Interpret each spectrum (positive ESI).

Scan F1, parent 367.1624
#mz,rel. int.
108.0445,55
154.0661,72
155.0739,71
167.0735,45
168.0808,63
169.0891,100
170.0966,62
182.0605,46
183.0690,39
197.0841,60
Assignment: [M+H]+, C21H22N2O4, COC(=O)N1c2ccc(OC)cc2C23CCN4C(=O)C=CC45CCC12C3C5, Lundurine A [level 2]. Compound class: Organoheterocyclic compounds / Quinolines and derivatives.
Annotated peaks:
  182.0605: C12H8NO+
  170.0966: C12H12N+
  168.0808: C12H10N+
  154.0661: C11H8N+
  108.0445: C6H6NO+

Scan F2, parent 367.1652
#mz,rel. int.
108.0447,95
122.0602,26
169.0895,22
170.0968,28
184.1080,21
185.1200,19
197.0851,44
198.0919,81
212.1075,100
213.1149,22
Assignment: Putatively Lundurine A (C21H22N2O4, [M+H]+): COC(=O)N1c2ccc(OC)cc2C23CCN4C(=O)C=CC45CCC12C3C5. Class: Quinolines and derivatives.
Annotated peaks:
  212.1075: C14H14NO+
  198.0919: C13H12NO+
  170.0968: C12H12N+
  122.0602: C7H8NO+
  108.0447: C6H6NO+

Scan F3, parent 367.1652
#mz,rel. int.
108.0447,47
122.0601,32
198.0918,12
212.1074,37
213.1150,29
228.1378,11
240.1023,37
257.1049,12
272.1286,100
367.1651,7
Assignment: Putatively Lundurine A (C21H22N2O4, [M+H]+): N1(C(=O)OC)c2ccc(OC)cc2C23CCN4C(=O)C=CC45CCC12C3C5. Compound class: Organoheterocyclic compounds > Quinolines and derivatives.
Annotated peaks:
  367.1651: precursor
  272.1286: C16H18NO3+
  240.1023: C15H14NO2+
  228.1378: C15H18NO+
  212.1074: C14H14NO+
  198.0918: C13H12NO+
  122.0601: C7H8NO+
  108.0447: C6H6NO+

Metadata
Method: LC-ESI-QTOF positive mode, C18, MS/MS 30/50/70 eV
Extract: methanol
Run type: standard
Material: pure compound standard: Lundurine%20A
Dataset: MetaboLights MTBLS142 - GNPS Collected tandem mass spectrometry data on monoterpene indole alkaloids from natural product chemistry research
